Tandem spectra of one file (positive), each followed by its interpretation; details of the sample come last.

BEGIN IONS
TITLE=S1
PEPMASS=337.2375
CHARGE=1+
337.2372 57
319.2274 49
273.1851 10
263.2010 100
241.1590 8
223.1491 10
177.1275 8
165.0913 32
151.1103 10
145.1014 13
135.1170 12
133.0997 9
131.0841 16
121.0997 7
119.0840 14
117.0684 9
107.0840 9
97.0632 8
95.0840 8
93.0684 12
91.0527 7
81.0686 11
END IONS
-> The ion is C20H33O4+. Elutes at 10.6 min.
Assigned peaks: 135.1170 = C10H15+; 145.1014 = C11H13+; 165.0913 = C10H13O2+; 177.1275 = C12H17O+; 223.1491 = C17H19+; 241.1590 = C17H21O+; 263.2010 = C17H27O2+; 273.1851 = C18H25O2+; 319.2274 = C20H31O3+; 337.2372 = C20H33O4+ precursor

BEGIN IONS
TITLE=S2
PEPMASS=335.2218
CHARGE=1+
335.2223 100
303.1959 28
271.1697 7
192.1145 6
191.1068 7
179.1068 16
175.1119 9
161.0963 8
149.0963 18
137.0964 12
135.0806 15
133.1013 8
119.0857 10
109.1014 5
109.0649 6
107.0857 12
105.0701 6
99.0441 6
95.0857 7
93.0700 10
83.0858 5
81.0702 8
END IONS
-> The ion is C20H31O4+. Elutes at 10.7 min.
Assigned peaks: 81.0702 = C6H9+; 83.0858 = C6H11+; 93.0700 = C7H9+; 95.0857 = C7H11+; 99.0441 = C5H7O2+; 105.0701 = C8H9+; 107.0857 = C8H11+; 109.0649 = C7H9O+; 109.1014 = C8H13+; 119.0857 = C9H11+; 133.1013 = C10H13+; 135.0806 = C9H11O+; 137.0964 = C9H13O+; 149.0963 = C10H13O+; 161.0963 = C11H13O+; 175.1119 = C12H15O+; 179.1068 = C11H15O2+; 191.1068 = C12H15O2+; 192.1145 = C12H16O2+•; 271.1697 = C18H23O2+; 303.1959 = C19H27O3+; 335.2223 = C20H31O4+ precursor

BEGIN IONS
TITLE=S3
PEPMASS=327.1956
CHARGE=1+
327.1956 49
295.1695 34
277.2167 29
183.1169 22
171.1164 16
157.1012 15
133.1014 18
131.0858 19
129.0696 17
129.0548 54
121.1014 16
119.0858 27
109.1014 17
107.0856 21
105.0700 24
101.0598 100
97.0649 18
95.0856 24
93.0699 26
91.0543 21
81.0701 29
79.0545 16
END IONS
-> The ion is C21H27O3+. Elutes at 10.6 min.
Assigned peaks: 79.0545 = C6H7+; 81.0701 = C6H9+; 91.0543 = C7H7+; 93.0699 = C7H9+; 95.0856 = C7H11+; 97.0649 = C6H9O+; 101.0598 = C5H9O2+; 105.0700 = C8H9+; 107.0856 = C8H11+; 109.1014 = C8H13+; 119.0858 = C9H11+; 121.1014 = C9H13+; 129.0548 = C6H9O3+; 129.0696 = C10H9+; 131.0858 = C10H11+; 133.1014 = C10H13+; 157.1012 = C12H13+; 171.1164 = C13H15+; 183.1169 = C14H15+; 295.1695 = C20H23O2+; 327.1956 = C21H27O3+ precursor

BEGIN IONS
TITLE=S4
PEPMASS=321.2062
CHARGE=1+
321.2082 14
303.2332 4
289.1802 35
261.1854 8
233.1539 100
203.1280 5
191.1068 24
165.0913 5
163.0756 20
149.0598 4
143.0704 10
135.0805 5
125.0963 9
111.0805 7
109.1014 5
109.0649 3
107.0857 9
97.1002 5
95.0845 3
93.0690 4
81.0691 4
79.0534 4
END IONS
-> The ion is C19H29O4+. Elutes at 10.6 min.
Assigned peaks: 79.0534 = C6H7+; 107.0857 = C8H11+; 109.1014 = C8H13+; 111.0805 = C7H11O+; 125.0963 = C8H13O+; 135.0805 = C9H11O+; 143.0704 = C7H11O3+; 163.0756 = C10H11O2+; 165.0913 = C10H13O2+; 191.1068 = C12H15O2+; 203.1280 = C10H19O4+; 233.1539 = C15H21O2+; 261.1854 = C17H25O2+; 289.1802 = C18H25O3+; 321.2082 = C19H29O4+ precursor

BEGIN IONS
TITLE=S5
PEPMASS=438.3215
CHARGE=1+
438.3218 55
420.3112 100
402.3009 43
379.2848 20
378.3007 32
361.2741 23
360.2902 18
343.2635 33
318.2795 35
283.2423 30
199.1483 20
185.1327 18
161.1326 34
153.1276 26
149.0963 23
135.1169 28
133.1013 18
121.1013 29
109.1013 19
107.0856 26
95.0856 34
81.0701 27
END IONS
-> The ion is C25H44NO5+. Elutes at 10.7 min.
Assigned peaks: 81.0701 = C6H9+; 95.0856 = C7H11+; 107.0856 = C8H11+; 109.1013 = C8H13+; 121.1013 = C9H13+; 133.1013 = C10H13+; 135.1169 = C10H15+; 149.0963 = C10H13O+; 153.1276 = C10H17O+; 161.1326 = C12H17+; 185.1327 = C14H17+; 199.1483 = C15H19+; 318.2795 = C21H36NO+; 343.2635 = C23H35O2+; 360.2902 = C23H38NO2+; 361.2741 = C23H37O3+; 378.3007 = C23H40NO3+; 379.2848 = C23H39O4+; 402.3009 = C25H40NO3+; 420.3112 = C25H42NO4+; 438.3218 = C25H44NO5+ precursor

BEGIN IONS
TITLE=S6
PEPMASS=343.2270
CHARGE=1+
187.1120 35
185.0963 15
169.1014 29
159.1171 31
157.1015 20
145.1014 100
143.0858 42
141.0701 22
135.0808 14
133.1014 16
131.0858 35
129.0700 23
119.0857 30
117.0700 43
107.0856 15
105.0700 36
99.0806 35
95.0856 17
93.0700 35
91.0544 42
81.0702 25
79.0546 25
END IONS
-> The ion is C22H31O3+. Elutes at 10.8 min.
Assigned peaks: 79.0546 = C6H7+; 81.0702 = C6H9+; 91.0544 = C7H7+; 93.0700 = C7H9+; 95.0856 = C7H11+; 99.0806 = C6H11O+; 105.0700 = C8H9+; 107.0856 = C8H11+; 117.0700 = C9H9+; 119.0857 = C9H11+; 129.0700 = C10H9+; 131.0858 = C10H11+; 133.1014 = C10H13+; 135.0808 = C9H11O+; 141.0701 = C11H9+; 143.0858 = C11H11+; 145.1014 = C11H13+; 157.1015 = C12H13+; 159.1171 = C12H15+; 169.1014 = C13H13+; 185.0963 = C13H13O+; 187.1120 = C13H15O+

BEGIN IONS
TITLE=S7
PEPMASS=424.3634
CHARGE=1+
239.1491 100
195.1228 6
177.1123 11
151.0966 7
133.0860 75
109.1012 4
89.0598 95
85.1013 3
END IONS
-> [M+NH4]+ of C22H46O6: Laureth-5, CCCCCCCCCCCCOCCOCCOCCOCCOCCO, or an isomer much like it. Elutes at 10.5 min.
Chance of each structure for C22H46O6 [M+NH4]+: Laureth-5, CCCCCCCCCCCCOCCOCCOCCOCCOCCO (0.48); something else (0.52)
Assigned peaks: 151.0966 = C6H15O4+; 195.1228 = C8H19O5+; 239.1491 = C10H23O6+

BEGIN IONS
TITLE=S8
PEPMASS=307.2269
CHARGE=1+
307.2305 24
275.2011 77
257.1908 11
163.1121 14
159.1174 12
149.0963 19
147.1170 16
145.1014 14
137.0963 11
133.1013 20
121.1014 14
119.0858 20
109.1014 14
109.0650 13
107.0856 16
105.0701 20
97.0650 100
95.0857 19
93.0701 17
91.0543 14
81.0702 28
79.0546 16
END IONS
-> The ion is C19H31O3+. Elutes at 10.7 min.
Assigned peaks: 79.0546 = C6H7+; 81.0702 = C6H9+; 91.0543 = C7H7+; 93.0701 = C7H9+; 95.0857 = C7H11+; 97.0650 = C6H9O+; 105.0701 = C8H9+; 107.0856 = C8H11+; 109.0650 = C7H9O+; 109.1014 = C8H13+; 119.0858 = C9H11+; 121.1014 = C9H13+; 133.1013 = C10H13+; 137.0963 = C9H13O+; 145.1014 = C11H13+; 147.1170 = C11H15+; 149.0963 = C10H13O+; 159.1174 = C12H15+; 163.1121 = C11H15O+; 257.1908 = C18H25O+; 275.2011 = C18H27O2+; 307.2305 = C19H31O3+ precursor

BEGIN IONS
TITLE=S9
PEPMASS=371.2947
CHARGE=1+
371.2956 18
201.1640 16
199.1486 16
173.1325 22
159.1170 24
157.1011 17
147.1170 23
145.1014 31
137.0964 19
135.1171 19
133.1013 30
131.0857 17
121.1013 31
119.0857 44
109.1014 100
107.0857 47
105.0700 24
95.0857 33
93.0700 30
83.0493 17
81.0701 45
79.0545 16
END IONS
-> The ion is C25H39O2+. Elutes at 10.8 min.
Assigned peaks: 79.0545 = C6H7+; 81.0701 = C6H9+; 83.0493 = C5H7O+; 93.0700 = C7H9+; 95.0857 = C7H11+; 105.0700 = C8H9+; 107.0857 = C8H11+; 109.1014 = C8H13+; 119.0857 = C9H11+; 121.1013 = C9H13+; 131.0857 = C10H11+; 133.1013 = C10H13+; 135.1171 = C10H15+; 137.0964 = C9H13O+; 145.1014 = C11H13+; 147.1170 = C11H15+; 157.1011 = C12H13+; 159.1170 = C12H15+; 173.1325 = C13H17+; 199.1486 = C15H19+; 201.1640 = C15H21+; 371.2956 = C25H39O2+ precursor

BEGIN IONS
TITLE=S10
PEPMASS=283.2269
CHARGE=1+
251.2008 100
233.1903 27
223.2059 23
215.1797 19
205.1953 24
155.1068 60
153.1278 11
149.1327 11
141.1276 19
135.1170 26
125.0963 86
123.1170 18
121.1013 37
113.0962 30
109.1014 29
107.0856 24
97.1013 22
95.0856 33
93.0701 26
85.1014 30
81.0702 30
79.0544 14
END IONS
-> The ion is C17H31O3+. Elutes at 10.7 min.
Assigned peaks: 79.0544 = C6H7+; 81.0702 = C6H9+; 85.1014 = C6H13+; 93.0701 = C7H9+; 95.0856 = C7H11+; 97.1013 = C7H13+; 107.0856 = C8H11+; 109.1014 = C8H13+; 113.0962 = C7H13O+; 121.1013 = C9H13+; 123.1170 = C9H15+; 125.0963 = C8H13O+; 135.1170 = C10H15+; 141.1276 = C9H17O+; 149.1327 = C11H17+; 153.1278 = C10H17O+; 155.1068 = C9H15O2+; 205.1953 = C15H25+; 215.1797 = C16H23+; 223.2059 = C15H27O+; 233.1903 = C16H25O+; 251.2008 = C16H27O2+

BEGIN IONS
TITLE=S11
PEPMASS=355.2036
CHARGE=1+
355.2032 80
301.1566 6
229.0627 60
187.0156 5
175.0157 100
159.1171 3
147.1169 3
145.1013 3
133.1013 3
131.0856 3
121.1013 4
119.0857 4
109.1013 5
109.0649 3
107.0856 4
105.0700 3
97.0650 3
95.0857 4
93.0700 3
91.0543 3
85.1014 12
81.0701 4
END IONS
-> Likely formula C19H31O4P ([M+H]+, ion C19H32O4P+). Elutes at 10.6 min.
Assigned peaks: 85.1014 = C6H13+; 107.0856 = C8H11+; 109.1013 = C8H13+; 175.0157 = C6H8O4P+; 187.0156 = C7H8O4P+; 229.0627 = C10H14O4P+; 301.1566 = C15H26O4P+; 355.2032 = C19H32O4P+ precursor

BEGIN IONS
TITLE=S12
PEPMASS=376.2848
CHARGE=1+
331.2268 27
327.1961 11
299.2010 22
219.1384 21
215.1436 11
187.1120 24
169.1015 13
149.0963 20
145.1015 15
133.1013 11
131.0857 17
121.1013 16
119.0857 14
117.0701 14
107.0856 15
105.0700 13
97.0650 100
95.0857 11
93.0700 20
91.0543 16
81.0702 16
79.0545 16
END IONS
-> The ion is C23H38NO3+. Elutes at 10.7 min.
Assigned peaks: 79.0545 = C6H7+; 81.0702 = C6H9+; 91.0543 = C7H7+; 93.0700 = C7H9+; 95.0857 = C7H11+; 97.0650 = C6H9O+; 105.0700 = C8H9+; 107.0856 = C8H11+; 117.0701 = C9H9+; 119.0857 = C9H11+; 121.1013 = C9H13+; 131.0857 = C10H11+; 133.1013 = C10H13+; 145.1015 = C11H13+; 149.0963 = C10H13O+; 169.1015 = C13H13+; 187.1120 = C13H15O+; 215.1436 = C15H19O+; 219.1384 = C14H19O2+; 299.2010 = C20H27O2+; 331.2268 = C21H31O3+

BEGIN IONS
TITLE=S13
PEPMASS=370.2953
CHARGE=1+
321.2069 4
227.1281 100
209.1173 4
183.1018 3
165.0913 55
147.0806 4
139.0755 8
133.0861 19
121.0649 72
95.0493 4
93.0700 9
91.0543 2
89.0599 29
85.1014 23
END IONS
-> Likely formula C21H36O4 ([M+NH4]+, ion C21H40NO4+). Class: Phenol ethers. Elutes at 10.6 min.
Chance of each structure for C21H36O4 [M+NH4]+: CCCCCCC(C)(C)c1ccc(OCCOCCOCCO)cc1 (0.29); something else (0.71)
Assigned peaks: 85.1014 = C6H13+; 93.0700 = C7H9+; 121.0649 = C8H9O+; 139.0755 = C8H11O2+; 147.0806 = C10H11O+; 165.0913 = C10H13O2+; 227.1281 = C12H19O4+

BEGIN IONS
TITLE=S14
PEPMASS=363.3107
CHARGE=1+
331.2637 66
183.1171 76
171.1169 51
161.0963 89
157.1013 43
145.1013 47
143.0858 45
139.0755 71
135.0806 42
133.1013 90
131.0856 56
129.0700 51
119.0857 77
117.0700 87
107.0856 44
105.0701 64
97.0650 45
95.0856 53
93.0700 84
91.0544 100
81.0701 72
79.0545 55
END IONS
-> The ion is C20H43O5+. This ion alone may not settle the call. Elutes at 10.5 min.
Assigned peaks: 79.0545 = C6H7+; 81.0701 = C6H9+; 91.0544 = C7H7+; 93.0700 = C7H9+; 95.0856 = C7H11+; 97.0650 = C6H9O+; 105.0701 = C8H9+; 107.0856 = C8H11+; 117.0700 = C9H9+; 119.0857 = C9H11+; 131.0856 = C10H11+; 133.1013 = C10H13+; 135.0806 = C9H11O+; 139.0755 = C8H11O2+; 145.1013 = C11H13+

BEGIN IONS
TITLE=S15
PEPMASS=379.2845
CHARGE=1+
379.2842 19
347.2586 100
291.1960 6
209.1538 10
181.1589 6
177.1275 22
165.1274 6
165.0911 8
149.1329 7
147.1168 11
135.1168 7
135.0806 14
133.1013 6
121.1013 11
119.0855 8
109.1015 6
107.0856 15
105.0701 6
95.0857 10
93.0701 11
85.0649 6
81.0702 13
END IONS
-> The ion is C23H39O4+. Elutes at 10.8 min.
Assigned peaks: 81.0702 = C6H9+; 85.0649 = C5H9O+; 93.0701 = C7H9+; 95.0857 = C7H11+; 105.0701 = C8H9+; 107.0856 = C8H11+; 109.1015 = C8H13+; 119.0855 = C9H11+; 121.1013 = C9H13+; 133.1013 = C10H13+; 135.0806 = C9H11O+; 135.1168 = C10H15+; 147.1168 = C11H15+; 149.1329 = C11H17+; 165.0911 = C10H13O2+; 165.1274 = C11H17O+; 177.1275 = C12H17O+; 181.1589 = C12H21O+; 209.1538 = C13H21O2+; 291.1960 = C18H27O3+; 347.2586 = C22H35O3+; 379.2842 = C23H39O4+ precursor

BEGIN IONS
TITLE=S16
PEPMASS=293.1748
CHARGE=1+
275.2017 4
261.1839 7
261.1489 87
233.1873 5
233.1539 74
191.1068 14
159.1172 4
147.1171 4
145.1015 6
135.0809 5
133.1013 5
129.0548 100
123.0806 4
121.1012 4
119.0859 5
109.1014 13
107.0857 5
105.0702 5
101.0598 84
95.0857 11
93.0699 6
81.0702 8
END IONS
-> Likely formula C17H24O4 ([M+H]+, ion C17H25O4+). Elutes at 10.5 min.
Chance of each structure for C17H24O4 [M+H]+: COC(=O)CCCC(=O)c1cc(C(C)C)c(OC)cc1C (0.11); methyl 5-(4-ethoxy-2,3,6-trimethylphenyl)-5-oxopentanoate, CCOc1cc(C)c(C(=O)CCCC(=O)OC)c(C)c1C (0.06); something else (0.83)
Assigned peaks: 81.0702 = C6H9+; 93.0699 = C7H9+; 95.0857 = C7H11+; 101.0598 = C5H9O2+; 105.0702 = C8H9+; 107.0857 = C8H11+; 109.1014 = C8H13+; 119.0859 = C9H11+; 123.0806 = C8H11O+; 129.0548 = C6H9O3+; 133.1013 = C10H13+; 135.0809 = C9H11O+; 145.1015 = C11H13+; 191.1068 = C12H15O2+; 233.1539 = C15H21O2+; 261.1489 = C16H21O3+

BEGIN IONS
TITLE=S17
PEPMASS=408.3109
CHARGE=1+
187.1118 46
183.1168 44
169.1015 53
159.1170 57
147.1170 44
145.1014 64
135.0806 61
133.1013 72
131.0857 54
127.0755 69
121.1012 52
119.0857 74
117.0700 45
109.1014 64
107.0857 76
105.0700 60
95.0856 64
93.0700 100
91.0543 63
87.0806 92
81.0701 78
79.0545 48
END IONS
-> The ion is C24H42NO4+. Elutes at 10.6 min.
Assigned peaks: 79.0545 = C6H7+; 81.0701 = C6H9+; 87.0806 = C5H11O+; 91.0543 = C7H7+; 93.0700 = C7H9+; 95.0856 = C7H11+; 105.0700 = C8H9+; 107.0857 = C8H11+; 109.1014 = C8H13+; 117.0700 = C9H9+; 119.0857 = C9H11+; 121.1012 = C9H13+; 127.0755 = C7H11O2+; 131.0857 = C10H11+; 133.1013 = C10H13+; 135.0806 = C9H11O+; 145.1014 = C11H13+; 147.1170 = C11H15+; 159.1170 = C12H15+; 169.1015 = C13H13+; 183.1168 = C14H15+; 187.1118 = C13H15O+

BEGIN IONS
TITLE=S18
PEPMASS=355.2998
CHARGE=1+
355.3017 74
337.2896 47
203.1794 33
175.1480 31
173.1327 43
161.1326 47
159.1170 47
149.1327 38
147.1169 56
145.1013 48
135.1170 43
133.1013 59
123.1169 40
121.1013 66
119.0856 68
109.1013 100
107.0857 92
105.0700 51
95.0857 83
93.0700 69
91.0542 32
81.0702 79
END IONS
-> The ion is C25H39O+. Elutes at 10.8 min.
Assigned peaks: 81.0702 = C6H9+; 91.0542 = C7H7+; 93.0700 = C7H9+; 95.0857 = C7H11+; 105.0700 = C8H9+; 107.0857 = C8H11+; 109.1013 = C8H13+; 119.0856 = C9H11+; 121.1013 = C9H13+; 123.1169 = C9H15+; 133.1013 = C10H13+; 135.1170 = C10H15+; 145.1013 = C11H13+; 147.1169 = C11H15+; 149.1327 = C11H17+; 159.1170 = C12H15+; 161.1326 = C12H17+; 173.1327 = C13H17+; 175.1480 = C13H19+; 203.1794 = C15H23+; 337.2896 = C25H37+; 355.3017 = C25H39O+ precursor

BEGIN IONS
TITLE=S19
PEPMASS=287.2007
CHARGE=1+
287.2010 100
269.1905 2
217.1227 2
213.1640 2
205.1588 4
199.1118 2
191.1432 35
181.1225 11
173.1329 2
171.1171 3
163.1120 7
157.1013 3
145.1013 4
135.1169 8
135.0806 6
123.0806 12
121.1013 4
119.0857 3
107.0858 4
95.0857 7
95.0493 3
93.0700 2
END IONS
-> The ion is C19H27O2+. Elutes at 10.8 min.
Assigned peaks: 93.0700 = C7H9+; 95.0493 = C6H7O+; 95.0857 = C7H11+; 107.0858 = C8H11+; 119.0857 = C9H11+; 121.1013 = C9H13+; 123.0806 = C8H11O+; 135.0806 = C9H11O+; 135.1169 = C10H15+; 145.1013 = C11H13+; 157.1013 = C12H13+; 163.1120 = C11H15O+; 171.1171 = C13H15+; 173.1329 = C13H17+; 181.1225 = C11H17O2+; 191.1432 = C13H19O+; 199.1118 = C14H15O+; 205.1588 = C14H21O+; 213.1640 = C16H21+; 217.1227 = C14H17O2+; 269.1905 = C19H25O+; 287.2010 = C19H27O2+ precursor

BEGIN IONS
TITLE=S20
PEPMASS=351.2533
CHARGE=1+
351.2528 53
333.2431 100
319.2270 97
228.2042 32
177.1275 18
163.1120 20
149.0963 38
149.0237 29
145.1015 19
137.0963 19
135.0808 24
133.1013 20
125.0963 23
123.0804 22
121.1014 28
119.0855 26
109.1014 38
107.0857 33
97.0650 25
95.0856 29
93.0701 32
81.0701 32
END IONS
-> The ion is C21H35O4+. Elutes at 10.5 min.
Assigned peaks: 81.0701 = C6H9+; 93.0701 = C7H9+; 95.0856 = C7H11+; 97.0650 = C6H9O+; 107.0857 = C8H11+; 109.1014 = C8H13+; 119.0855 = C9H11+; 121.1014 = C9H13+; 123.0804 = C8H11O+; 125.0963 = C8H13O+; 133.1013 = C10H13+; 135.0808 = C9H11O+; 137.0963 = C9H13O+; 145.1015 = C11H13+; 149.0237 = C8H5O3+; 149.0963 = C10H13O+; 163.1120 = C11H15O+; 177.1275 = C12H17O+; 319.2270 = C20H31O3+; 333.2431 = C21H33O3+; 351.2528 = C21H35O4+ precursor

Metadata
Source given for the study: Ocean Environmental Samples
Mass spectrometer: Q Exactive
Method: Q Exactive
Study: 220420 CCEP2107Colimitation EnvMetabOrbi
Tags: Ocean
